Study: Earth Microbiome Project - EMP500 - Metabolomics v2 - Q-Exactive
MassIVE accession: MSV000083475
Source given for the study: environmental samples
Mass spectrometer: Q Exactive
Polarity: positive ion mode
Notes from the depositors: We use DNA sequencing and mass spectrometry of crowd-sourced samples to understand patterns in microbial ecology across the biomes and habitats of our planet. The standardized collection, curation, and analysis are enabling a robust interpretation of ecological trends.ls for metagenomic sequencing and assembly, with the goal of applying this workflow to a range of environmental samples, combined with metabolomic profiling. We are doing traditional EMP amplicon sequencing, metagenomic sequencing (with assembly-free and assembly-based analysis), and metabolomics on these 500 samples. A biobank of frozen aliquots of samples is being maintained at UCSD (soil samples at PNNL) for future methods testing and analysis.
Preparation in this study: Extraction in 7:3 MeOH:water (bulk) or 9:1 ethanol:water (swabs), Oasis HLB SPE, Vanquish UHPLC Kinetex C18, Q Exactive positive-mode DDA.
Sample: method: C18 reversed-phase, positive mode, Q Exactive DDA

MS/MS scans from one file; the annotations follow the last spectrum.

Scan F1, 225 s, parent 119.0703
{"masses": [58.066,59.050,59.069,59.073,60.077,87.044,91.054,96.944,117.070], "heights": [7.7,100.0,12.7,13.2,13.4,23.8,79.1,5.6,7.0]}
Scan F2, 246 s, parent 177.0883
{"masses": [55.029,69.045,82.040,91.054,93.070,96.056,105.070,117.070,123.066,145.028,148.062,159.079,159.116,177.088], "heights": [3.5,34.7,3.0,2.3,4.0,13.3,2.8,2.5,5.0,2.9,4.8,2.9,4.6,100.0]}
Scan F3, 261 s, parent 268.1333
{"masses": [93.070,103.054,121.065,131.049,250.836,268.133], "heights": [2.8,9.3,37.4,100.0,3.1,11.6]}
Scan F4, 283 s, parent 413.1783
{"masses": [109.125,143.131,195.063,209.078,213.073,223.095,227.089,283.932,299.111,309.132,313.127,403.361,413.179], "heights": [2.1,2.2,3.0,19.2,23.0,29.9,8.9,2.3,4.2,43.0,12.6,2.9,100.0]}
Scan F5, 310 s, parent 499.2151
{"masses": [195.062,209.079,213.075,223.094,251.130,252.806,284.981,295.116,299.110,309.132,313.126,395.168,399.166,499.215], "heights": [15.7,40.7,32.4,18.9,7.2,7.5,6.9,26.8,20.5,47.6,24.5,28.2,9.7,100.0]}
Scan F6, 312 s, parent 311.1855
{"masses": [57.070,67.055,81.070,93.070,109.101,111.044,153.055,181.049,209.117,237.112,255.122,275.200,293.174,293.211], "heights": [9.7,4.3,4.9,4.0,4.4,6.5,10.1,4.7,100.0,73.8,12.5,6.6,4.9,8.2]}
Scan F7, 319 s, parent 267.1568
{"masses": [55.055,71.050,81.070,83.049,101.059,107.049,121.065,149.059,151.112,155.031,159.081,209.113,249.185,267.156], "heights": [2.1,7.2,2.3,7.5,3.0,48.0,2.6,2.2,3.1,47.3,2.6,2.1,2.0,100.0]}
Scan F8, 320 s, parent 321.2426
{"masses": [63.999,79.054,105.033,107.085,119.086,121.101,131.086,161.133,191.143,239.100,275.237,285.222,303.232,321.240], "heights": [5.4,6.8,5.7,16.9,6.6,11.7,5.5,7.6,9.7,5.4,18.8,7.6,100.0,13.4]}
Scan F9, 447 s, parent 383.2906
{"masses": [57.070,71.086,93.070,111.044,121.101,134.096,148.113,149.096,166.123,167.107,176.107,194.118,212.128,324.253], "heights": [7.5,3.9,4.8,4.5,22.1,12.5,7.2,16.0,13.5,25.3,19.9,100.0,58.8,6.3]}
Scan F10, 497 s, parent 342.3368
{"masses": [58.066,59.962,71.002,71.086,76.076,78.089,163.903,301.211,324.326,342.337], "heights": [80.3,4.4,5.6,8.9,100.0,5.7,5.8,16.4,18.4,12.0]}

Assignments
F1 (119.0703): Ion C5H11O3+, likely [M+H]+ of C5H10O3; structure open.
Annotated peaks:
  87.044 = C4H7O2+ loss of CH4O
  59.050 = C3H7O+ loss of C2H4O2
Ranked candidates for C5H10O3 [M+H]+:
  COC(=O)CC(C)O, p=9%
  2-Methoxyethyl acetate, COCCOC(C)=O, p=9%
  Roche ester, COC(=O)C(C)CO, p=7%
  methyl 2-methoxypropanoate, COC(=O)C(C)OC, p=5%
  Methyl 2-hydroxyisobutyrate, COC(=O)C(C)(C)O, p=4%
  something else, p=66%
F2 (177.0883): Ion formula probably C7H9N6+.
Annotated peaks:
  177.088 = C7H9N6+ (precursor)
  148.062 = C6H6N5+ loss of CH3N
  123.066 = C5H7N4+ loss of C2H2N2
  96.056 = C4H6N3+ loss of C3H3N3
  82.040 = C3H4N3+ loss of C4H5N3
  69.045 = C3H5N2+ loss of C4H4N4
  55.029 = C2H3N2+ loss of C5H6N4
F3 (268.1333): The ion is C17H18NO2+. Likely class: Cinnamic acids and derivatives.
Annotated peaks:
  268.133 = C17H18NO2+ (precursor)
  131.049 = C9H7O+ loss of C8H11NO
  121.065 = C8H9O+ loss of C9H9NO
  103.054 = C8H7+ loss of C9H11NO2
F4 (413.1783): Ion C18H30NaO9+, likely [M+Na]+ of C18H30O9; structure open.
Annotated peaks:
  413.179 = C18H30NaO9+ (precursor)
  313.127 = C13H22NaO7+ loss of C5H8O2
  309.132 = C14H22NaO6+ loss of C4H8O3
  227.089 = C9H16NaO5+ loss of C9H14O4
  223.095 = C10H16NaO4+ loss of C8H14O5
  213.073 = C8H14NaO5+
  209.078 = C9H14NaO4+
  195.063 = C8H12NaO4+
Ranked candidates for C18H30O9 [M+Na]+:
  CCOC(=O)CC(C)OC(=O)CC(C)OC(=O)CC(C)OC(=O)CC(C)O (in silico), p=19%
  something else, p=81%
F5 (499.2151): Ion C22H36NaO11+, likely [M+Na]+ of C22H36O11; structure open.
Annotated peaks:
  499.215 = C22H36NaO11+ (precursor)
  399.166 = C19H27O9+ loss of C3H9NaO2
  395.168 = C18H28NaO8+ loss of C4H8O3
  313.126 = C13H22NaO7+ loss of C9H14O4
  309.132 = C14H22NaO6+ loss of C8H14O5
  299.110 = C12H20NaO7+
  295.116 = C13H20NaO6+
  223.094 = C10H16NaO4+
  209.079 = C9H14NaO4+
  195.062 = C8H12NaO4+
F6 (311.1855): Ion formula probably C17H27O5+.
Annotated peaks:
  293.174 = C17H25O4+ loss of H2O
  255.122 = C13H19O5+ loss of C4H8
  237.112 = C13H17O4+ loss of C4H10O
  209.117 = C12H17O3+ loss of C5H10O2
  181.049 = C9H9O4+ loss of C8H18O
  153.055 = C8H9O3+ loss of C9H18O2
  111.044 = C6H7O2+
  109.101 = C8H13+
  93.070 = C7H9+
  81.070 = C6H9+
  67.055 = C5H7+
  57.070 = C4H9+
F7 (267.1568): Ion C13H24NaO4+, likely [M+Na]+ of C13H24O4; structure open.
Annotated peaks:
  267.156 = C13H24NaO4+ (precursor)
  155.031 = C5H8NaO4+ loss of C8H16
  151.112 = C10H15O+ loss of C3H9NaO3
  121.065 = C8H9O+ loss of C5H15NaO3
  107.049 = C7H7O+ loss of C6H17NaO3
  101.059 = C5H9O2+ loss of C8H15NaO2
  83.049 = C5H7O+ loss of C8H17NaO3
  81.070 = C6H9+ loss of C7H15NaO4
  71.050 = C4H7O+ loss of C9H17NaO3
  55.055 = C4H7+
F8 (321.2426): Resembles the [M+H-2H2O]+ spectrum of alprostadil (CCCCCC(O)C=CC1C(O)CC(=O)C1CCCCCCC(=O)O, m/z 319.2268); the precursor differs by +H2. That gives C20H33O3+. Treat the relationship as a lead only.
Annotated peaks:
  321.240 = C20H33O3+ (precursor)
  303.232 = C20H31O2+ loss of H2O
  285.222 = C20H29O+ loss of 2 H2O
  275.237 = C19H31O+ loss of CH2O2
  161.133 = C12H17+ loss of C8H16O3
  131.086 = C10H11+ loss of C10H22O3
  121.101 = C9H13+
  119.086 = C9H11+
  107.085 = C8H11+
  79.054 = C6H7+
F9 (383.2906): Ion C21H39N2O4+, likely [M+NH4]+ of C21H35NO4; structure open.
Annotated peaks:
  324.253 = C19H34NO3+ loss of C2H5NO
  212.128 = C11H18NO3+ loss of C10H21NO
  194.118 = C11H16NO2+ loss of C10H23NO2
  176.107 = C11H14NO+
  167.107 = C10H15O2+
  166.123 = C10H16NO+
  149.096 = C10H13O+
  148.113 = C10H14N+
  134.096 = C9H12N+
  121.101 = C9H13+
  111.044 = C6H7O2+
  93.070 = C7H9+
  57.070 = C4H9+
F10 (342.3368): Ion C21H44NO2+, likely [M+H]+ of C21H43NO2; structure open. Likely class: Fatty Acyls.
Annotated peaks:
  342.337 = C21H44NO2+ (precursor)
  324.326 = C21H42NO+ loss of H2O
  76.076 = C3H10NO+
  71.086 = C5H11+
  58.066 = C3H8N+
Ranked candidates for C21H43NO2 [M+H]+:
  N-(2-hydroxypropyl)octadecanamide, CCCCCCCCCCCCCCCCCC(=O)NCC(C)O, p=48%
  something else, p=52%
